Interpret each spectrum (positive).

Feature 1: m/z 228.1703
strong (>30%): 70.0652 [C4H8N+] 72.0808 [C4H10N+] 82.0651 [C5H8N+] 84.0807 [C5H10N+] 99.0919 [C5H11N2+] 112.0761 [C6H10NO+] 127.0869 [C6H11N2O+] 138.1285 [C9H16N+] 183.1488 [C10H19N2O+] 211.1444 [C11H19N2O2+]
medium (5-30%): 137.0386 165.1254 [C9H15N3+•]
Annotation: Composition C11H22N3O2+; not identified further. Estimated probability 0.97. RT = 810 s Collision energy 50.

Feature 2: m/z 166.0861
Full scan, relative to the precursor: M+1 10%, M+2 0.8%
strong (>30%): 120.0807 [C8H10N+]
medium (5-30%): 103.0541 [C8H7+]
weak (<5%): 93.0698 [C7H9+] 107.0489 [C7H7O+]
Annotation: Phenylalanine, C9H11NO2, [M+H]+, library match (level 2). SMILES NC(Cc1ccccc1)C(=O)O. RT = 810 s Collision energy 50.

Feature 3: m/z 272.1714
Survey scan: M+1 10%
strong (>30%): 70.0650 [C4H8N+]
medium (5-30%): 60.0556 112.0872 [C5H10N3+] 116.0708 [C5H10NO2+] 133.9399 175.1191 [C6H15N4O2+] 180.1515 272.1727 [C11H22N5O3+ (precursor)]
weak (<5%): 120.0382
Annotation: Likely formula C11H21N5O3 ([M+H]+, ion C11H22N5O3+). Estimated probability 0.98. RT = 810 s Collision energy 50.
Structure candidates for C11H21N5O3 [M+H]+, most likely first: NC(N)=NCCCC(N)C(=O)N1CCCC1C(=O)O, p=40%; Prolylarginine, N=C(N)NCCCC(NC(=O)C1CCCN1)C(=O)O, p=7%; other, p=53%

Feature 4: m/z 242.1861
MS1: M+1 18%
strong (>30%): 84.0807 [C5H10N+] 85.0399 [C3H5N2O+] 86.0966 [C5H12N+] 141.1020 [C7H13N2O+] 225.1595 [C12H21N2O2+] 242.1866 [C12H24N3O2+ (precursor)]
medium (5-30%): 69.0700 [C5H9+] 70.0651 [C4H8N+] 71.0913 112.0761 [C6H10NO+] 113.1072 [C6H13N2+] 179.8922 197.1661
Annotation: Likely formula C12H23N3O2 ([M+H]+, ion C12H24N3O2+). Estimated probability 0.71. RT = 811 s Collision energy 50.
Structure candidates for C12H23N3O2 [M+H]+, most likely first: 3-(4-aminobutyl)-6-(2-methylpropyl)piperazine-2,5-dione, CC(C)CC1NC(=O)C(CCCCN)NC1=O, p=28%; 3-(4-aminobutyl)-6-[(2S)-butan-2-yl]piperazine-2,5-dione, CCC(C)C1NC(=O)C(CCCCN)NC1=O (in silico), p=10%; other, p=62%

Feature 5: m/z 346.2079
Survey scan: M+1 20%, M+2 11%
strong (>30%): 70.0651 [C4H8N+] 84.0804 [C5H10N+] 101.0713 [C4H9N2O+] 129.1024 [C6H13N2O+] 130.0864 [C6H12NO2+] 147.1133 [C6H15N2O2+]
medium (5-30%): 129.0656 [C5H9N2O2+] 140.1268 225.2334 241.7608
Annotation: Likely formula C14H27N5O5 ([M+H]+, ion C14H28N5O5+). Estimated probability 0.95. RT = 811 s Collision energy 50.
Structure candidates for C14H27N5O5 [M+H]+, most likely first: CC(N)C(=O)NCC(=O)NC(C)C(=O)NC(CCCCN)C(=O)O (in silico), p=18%; other, p=82%

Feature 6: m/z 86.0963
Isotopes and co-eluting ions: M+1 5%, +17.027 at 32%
strong (>30%): 86.0963 [C5H12N+ (precursor)]
weak (<5%): 41.0384 [C3H5+] 44.0494 [C2H6N+] 69.0698 [C5H9+]
Annotation: Composition C5H12N+; not identified further. Possibly formed in the source. Estimated probability 1.00. RT = 811 s Collision energy 50.

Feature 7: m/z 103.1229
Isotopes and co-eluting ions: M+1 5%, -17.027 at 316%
strong (>30%): 86.0963 [C5H12N+]
medium (5-30%): 69.0697
weak (<5%): 41.0385
Annotation: C5H14N2, seen as [M+H]+; assigned to Cadaverine, NCCCCCN. Estimated probability 0.91. RT = 811 s Collision energy 50.
Structure candidates for C5H14N2 [M+H]+, most likely first: Cadaverine, NCCCCCN, p=91%; other, p=9%

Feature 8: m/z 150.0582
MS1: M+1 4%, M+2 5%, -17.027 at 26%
strong (>30%): 56.0494 [C3H6N+] 61.0106 [C2H5S+] 104.0528 [C4H10NS+]
medium (5-30%): 74.0237 [C2H4NO2+] 87.0263 [C4H7S+] 102.0552 [C4H8NO2+] 133.0316 [C5H9O2S+]
weak (<5%): 46.0034 70.9770 98.0912 123.1464 150.0584 [C5H12NO2S+ (precursor)]
Annotation: C5H11NO2S, seen as [M+H]+. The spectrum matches Methionine, CSCCC(N)C(=O)O (MSI level 2). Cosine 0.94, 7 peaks. RT = 811 s Collision energy 50.

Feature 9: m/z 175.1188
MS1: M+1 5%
strong (>30%): 60.0555 70.0650 [C4H8N+]
medium (5-30%): 72.0807 [C4H10N+] 116.0705 [C5H10NO2+ (*CCCC(N)C(=O)O)] 130.0979 [C5H12N3O+] 175.1190 [C6H15N4O2+ (precursor)]
weak (<5%): 84.0807 112.0760 112.0866 [C5H10N3+] 158.0926 [C6H12N3O2+]
Annotation: Neutral formula C6H14N4O2 ([M+H]+); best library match Arginine, SMILES C(CNC(=N)N)CC(N)C(=O)O. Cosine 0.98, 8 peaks. RT = 811 s Collision energy 50.

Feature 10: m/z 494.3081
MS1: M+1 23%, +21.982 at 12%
strong (>30%): 70.0650 [C4H8N+] 84.0805 [C5H10N+] 110.0710 [C5H8N3+] 156.0766 [C6H10N3O2+]
medium (5-30%): 112.9899 129.1020 [C6H13N2O+] 183.1491 [C10H19N2O+] 235.1185 [C11H15N4O2+] 355.0091
Annotation: Likely formula C23H39N7O5 ([M+H]+, ion C23H40N7O5+). Class: Polypeptides. Estimated probability 1.00. RT = 811 s Collision energy 50.

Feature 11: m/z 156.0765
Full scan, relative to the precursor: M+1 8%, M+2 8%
strong (>30%): 110.0711 [C5H8N3+ histidine immonium]
medium (5-30%): 83.0602 [C4H7N2+ (*Cc1cnc[nH]1)] 93.0445 [C5H5N2+] 95.0603 [C5H7N2+] 156.0766 [C6H10N3O2+ (precursor)]
weak (<5%): 77.0275 82.0527
Annotation: C6H9N3O2, seen as [M+H]+. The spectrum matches histidine, NC(Cc1cnc[nH]1)C(=O)O (MSI level 2). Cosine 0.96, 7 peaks. Co-elutes with scan 10, which gives this ion as a fragment: possibly formed in the source. RT = 812 s Collision energy 50.

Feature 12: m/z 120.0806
strong (>30%): 103.0541 [C8H7+] 120.0806 [C8H10N+ (precursor)]
medium (5-30%): 56.0494 [C3H6N+] 74.0598 91.0541 [C7H7+] 93.0697 [C7H9+]
weak (<5%): 42.0336 57.0332 77.0384 [C6H5+] 79.0539 94.9566 95.0487 102.0547 105.0449
Annotation: Composition C8H10N+; not identified further. Possibly formed in the source. Estimated probability 1.00. RT = 812 s Collision energy 50.

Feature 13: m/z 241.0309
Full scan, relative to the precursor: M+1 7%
strong (>30%): 70.0652 [C4H8N+] 72.0808 [C4H10N+] 74.0059 [C2H4NS+] 74.0237 [C2H4NO2+] 82.0653 [C5H8N+] 120.0112 [C3H6NO2S+] 122.0275 [C3H8NO2S+] 151.9837 [C3H6NO2S2+]
medium (5-30%): 86.0962 [C5H12N+] 125.1264
Annotation: C6H12N2O4S2, seen as [M+H]+; assigned to Cystine, NC(CSSCC(N)C(=O)O)C(=O)O. Estimated probability 0.93. RT = 812 s Collision energy 50.
Structure candidates for C6H12N2O4S2 [M+H]+, most likely first: Cystine, NC(CSSCC(N)C(=O)O)C(=O)O, p=93%; other, p=7%

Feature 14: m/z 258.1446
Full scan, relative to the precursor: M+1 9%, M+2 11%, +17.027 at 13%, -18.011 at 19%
strong (>30%): 84.0806 [C5H10N+]
medium (5-30%): 70.0648 [C4H8N+] 72.0726 129.1029 [C6H13N2O+] 195.1133 [C10H15N2O2+]
Annotation: Composition C11H20N3O4+; not identified further. Class: Carboxylic acids and derivatives. Estimated probability 0.99. RT = 812 s Collision energy 50.

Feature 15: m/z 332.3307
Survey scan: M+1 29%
strong (>30%): 58.0650 [C3H8N+] 91.0541 [C7H7+]
medium (5-30%): 84.0811 [C5H10N+] 240.2685 [C16H34N+] 332.3311 [C23H42N+ (precursor)]
weak (<5%): 65.0111 69.0881 70.0647 165.8301
Annotation: Composition C23H42N+; not identified further. Class: Benzene and substituted derivatives. Estimated probability 1.00. RT = 813 s Collision energy 50.

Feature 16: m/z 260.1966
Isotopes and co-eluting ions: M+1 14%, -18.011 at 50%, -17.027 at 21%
strong (>30%): 84.0806 [C5H10N+]
medium (5-30%): 70.0650 [C4H8N+] 86.0963 [C5H12N+] 130.0863 [C6H12NO2+] 147.1131 [C6H15N2O2+]
weak (<5%): 129.1024 [C6H13N2O+]
Annotation: Likely formula C12H25N3O3 ([M+H]+, ion C12H26N3O3+). Estimated probability 0.98. RT = 813 s Collision energy 50.

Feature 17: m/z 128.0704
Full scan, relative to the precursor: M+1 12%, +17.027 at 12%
strong (>30%): 55.0542 [C4H7+] 82.0650 [C5H8N+]
medium (5-30%): 64.9867 100.0756 [C5H10NO+] 128.0708 [C6H10NO2+ (precursor)]
Annotation: Composition C6H10NO2+; not identified further. Estimated probability 1.00. RT = 813 s Collision energy 50.
Structure candidates, most likely first: O=C(O)C1=NCCCC1 as [M+H]+, p=31%; Isoguvacine, O=C(O)C1=CCNCC1 as [M+H]+, p=7%; O=C(O)C1CCC(O)CN1 as [M+H-H2O]+, p=4%; 4-Methylene-proline, C=C1CNC(C(=O)O)C1 as [M+H]+, p=4%; other, p=54%

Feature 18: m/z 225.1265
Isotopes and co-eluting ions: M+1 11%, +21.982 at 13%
strong (>30%): 58.0651 [C3H8N+] 168.0690 [C5H14NO3S+] 225.1273 [C8H21N2O3S+ (precursor)]
medium (5-30%): 84.0445 [C4H6NO+] 86.0965 [C5H12N+]
Annotation: Composition C8H21N2O3S+; not identified further. Estimated probability 1.00. RT = 813 s Collision energy 50.
Structure candidates for C8H21N2O3S [M]+, most likely first: 3-aminopropyl-dimethyl-(3-sulfopropyl)azanium, C[N+](C)(CCCN)CCCS(=O)(=O)O, p=30%; other, p=70%

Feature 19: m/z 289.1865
strong (>30%): 84.0806 [C5H10N+]
medium (5-30%): 70.0650 [C4H8N+] 115.0862 [C5H11N2O+] 129.1023 [C6H13N2O+] 130.0859 [C6H12NO2+] 147.1129 [C6H15N2O2+]
Annotation: Likely formula C12H24N4O4 ([M+H]+, ion C12H25N4O4+). Estimated probability 0.99. RT = 813 s Collision energy 50.
Structure candidates for C12H24N4O4 [M+H]+, most likely first: alanylalanyllysine, CC(N)C(=O)NC(C)C(=O)NC(CCCCN)C(=O)O, p=42%; other, p=58%

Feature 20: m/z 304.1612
strong (>30%): 60.0555 70.0650 [C4H8N+] 91.0541 [C7H7+] 101.0709 [C4H9N2O+] 175.1189 [C6H15N4O2+]
medium (5-30%): 58.0650 [C3H8N+] 71.0683 84.0443 [C4H6NO+] 112.0867 [C5H10N3+] 116.0704 [C5H10NO2+] 117.0740 158.0923 [C6H12N3O2+] 159.0957 176.1220
Annotation: Likely formula C11H21N5O5 ([M+H]+, ion C11H22N5O5+). Estimated probability 0.91. RT = 814 s Collision energy 50.

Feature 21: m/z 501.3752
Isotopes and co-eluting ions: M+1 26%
strong (>30%): 84.0806 [C5H10N+]
medium (5-30%): 86.0964 [C5H12N+] 129.1021 [C6H13N2O+]
weak (<5%): 56.0493 70.0650 [C4H8N+] 101.1077 197.1648 370.2844
Annotation: Likely formula C24H48N6O5 ([M+H]+, ion C24H49N6O5+). Estimated probability 0.98. RT = 814 s Collision energy 50.

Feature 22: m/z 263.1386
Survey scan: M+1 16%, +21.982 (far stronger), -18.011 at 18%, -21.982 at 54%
strong (>30%): 70.0650 [C4H8N+]
medium (5-30%): 86.0964 [C5H12N+]
weak (<5%): 56.0496 66.9825 110.0291 110.9455
Annotation: Composition C14H19N2O3+; not identified further. Estimated probability 0.99. RT = 814 s Collision energy 50.

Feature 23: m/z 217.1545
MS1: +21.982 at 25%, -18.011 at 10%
strong (>30%): 72.0806 [C4H10N+]
medium (5-30%): 55.0542 [C4H7+] 70.0650 [C4H8N+] 174.0948
Annotation: Likely formula C10H20N2O3 ([M+H]+, ion C10H21N2O3+). Estimated probability 0.97. RT = 814 s Collision energy 50.
Structure candidates for C10H20N2O3 [M+H]+, most likely first: Valylvaline, CC(C)C(N)C(=O)NC(C(=O)O)C(C)C, p=15%; other, p=85%

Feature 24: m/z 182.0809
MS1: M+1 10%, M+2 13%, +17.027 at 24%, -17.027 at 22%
strong (>30%): 64.0679 91.0538 [C7H7+ benzyl/tropylium] 95.0495 [C6H7O+ (*c1ccc(O)cc1)] 113.0425 119.0492 [C8H7O+] 123.0446 [C7H7O2+] 136.0757 [C8H10NO+ tyrosine immonium]
Annotation: C9H11NO3, seen as [M+H]+. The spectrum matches Tyrosine, NC(Cc1ccc(O)cc1)C(=O)O (MSI level 2). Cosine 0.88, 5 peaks. RT = 814 s Collision energy 50.

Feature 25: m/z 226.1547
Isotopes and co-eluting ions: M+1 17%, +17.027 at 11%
strong (>30%): 70.0648 [C4H8N+] 125.0711 [C6H9N2O+] 209.1279 [C11H17N2O2+]
medium (5-30%): 76.8986 84.0811 [C5H10N+] 154.0732 [C7H10N2O2+•] 226.1552 [C11H20N3O2+ (precursor)]
Annotation: Likely formula C11H19N3O2 ([M+H]+, ion C11H20N3O2+). Class: Carboxylic acids and derivatives. Estimated probability 0.82. RT = 814 s Collision energy 50.
Structure candidates for C11H19N3O2 [M+H]+, most likely first: NCCCCC1NC(=O)C2CCCN2C1=O, p=30%; other, p=70%

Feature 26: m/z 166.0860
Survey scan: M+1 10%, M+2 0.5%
strong (>30%): 120.0806 [C8H10N+]
medium (5-30%): 103.0541 [C8H7+]
weak (<5%): 79.0541 [C6H7+] 93.0694 [C7H9+] 107.0489 [C7H7O+] 131.0491 [C9H7O+]
Annotation: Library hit: Phenylalanine; C9H11NO2; [M+H]+; NC(Cc1ccccc1)C(=O)O. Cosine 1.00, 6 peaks. RT = 815 s Collision energy 50.

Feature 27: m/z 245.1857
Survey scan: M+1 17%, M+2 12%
strong (>30%): 70.0651 [C4H8N+] 86.0963 [C5H12N+]
medium (5-30%): 69.0700 [C5H9+] 71.0685 84.0808 [C5H10N+] 85.0841
weak (<5%): 74.0054 77.0097 86.9296 98.0598 120.0803 126.0338 147.1130 181.0978
Annotation: Likely formula C12H24N2O3 ([M+H]+, ion C12H25N2O3+). Estimated probability 0.94. RT = 815 s Collision energy 50.

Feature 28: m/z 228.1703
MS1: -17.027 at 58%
strong (>30%): 70.0649 [C4H8N+] 72.0808 [C4H10N+] 84.0807 [C5H10N+] 99.0921 [C5H11N2+] 127.0868 [C6H11N2O+] 138.1276 [C9H16N+] 211.1447 [C11H19N2O2+] 228.1730 [C11H22N3O2+ (precursor)]
medium (5-30%): 54.9084 60.0708 124.0963 183.1510
Annotation: Composition C11H22N3O2+; not identified further. Estimated probability 0.97. RT = 815 s Collision energy 50.

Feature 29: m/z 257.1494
strong (>30%): 84.0808 [C5H10N+] 98.0597 [C5H8NO+] 98.0963 [C6H12N+] 110.0711
medium (5-30%): 57.9406 70.0652 [C4H8N+] 112.0756 122.0813 [C4H12NO3+] 126.0547 [C6H8NO2+] 139.0043 139.0862 [C7H11N2O+] 156.0771 197.8685 223.1439
Annotation: Composition C12H21N2O4+; not identified further. Estimated probability 0.99. RT = 815 s Collision energy 50.
Structure candidates for C12H20N2O4 [M+H]+, most likely first: CCC(C)C(NC(=O)CN1CCCC1=O)C(=O)O, p=10%; CC(C)CC(NC(=O)C1CCCN1C=O)C(=O)O (in silico), p=6%; CCC(C)C(NC(=O)C1CCCN1C=O)C(=O)O (in silico), p=5%; CC(C)CC(NC(=O)CN1CCCC1=O)C(=O)O, p=3%; other, p=76%

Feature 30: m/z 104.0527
strong (>30%): 56.0494 [C3H6N+] 61.0105 [C2H5S+]
medium (5-30%): 57.0337 58.0652 [C3H8N+] 87.0996
weak (<5%): 41.0444 69.0333 87.0437 93.1062
Annotation: Composition C4H10NS+; not identified further. Possibly formed in the source. Estimated probability 1.00. RT = 815 s Collision energy 50.

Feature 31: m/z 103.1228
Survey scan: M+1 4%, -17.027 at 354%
strong (>30%): 86.0963 [C5H12N+]
medium (5-30%): 69.0698
weak (<5%): 41.0385
Annotation: C5H14N2, seen as [M+H]+; assigned to Cadaverine, NCCCCCN. Estimated probability 0.91. RT = 816 s Collision energy 50.
Structure candidates for C5H14N2 [M+H]+, most likely first: Cadaverine, NCCCCCN, p=91%; other, p=9%

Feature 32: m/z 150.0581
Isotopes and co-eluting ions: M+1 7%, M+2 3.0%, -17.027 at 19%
strong (>30%): 56.0494 [C3H6N+] 61.0106 [C2H5S+] 104.0528 [C4H10NS+]
medium (5-30%): 74.0238 [C2H4NO2+] 74.0600 [C3H8NO+] 87.0263 [C4H7S+] 102.0551 [C4H8NO2+] 133.0313 [C5H9O2S+]
weak (<5%): 82.0167 131.0793
Annotation: C5H11NO2S, seen as [M+H]+. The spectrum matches Methionine, CSCCC(N)C(=O)O (MSI level 2). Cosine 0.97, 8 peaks. RT = 816 s Collision energy 50.

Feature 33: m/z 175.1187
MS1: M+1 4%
strong (>30%): 60.0555 70.0650 [C4H8N+]
medium (5-30%): 84.0807 116.0706 [C5H10NO2+ (*CCCC(N)C(=O)O)] 130.0975 [C5H12N3O+] 175.1186 [C6H15N4O2+ (precursor)]
weak (<5%): 71.0489 [C4H7O+] 72.0807 [C4H10N+] 112.0872 [C5H10N3+] 158.0929 [C6H12N3O2+]
Annotation: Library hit: Arginine; C6H14N4O2; [M+H]+; NC(CCCNC(=N)N)C(=O)O. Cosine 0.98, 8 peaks. RT = 816 s Collision energy 50.

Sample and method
Source: Escherichia coli
MS platform: Thermo Orbitrap Exploris 240
Strain: clinical isolate
Time: 2 h
Material: culture supernatant
Dose: 4x MIC
Title: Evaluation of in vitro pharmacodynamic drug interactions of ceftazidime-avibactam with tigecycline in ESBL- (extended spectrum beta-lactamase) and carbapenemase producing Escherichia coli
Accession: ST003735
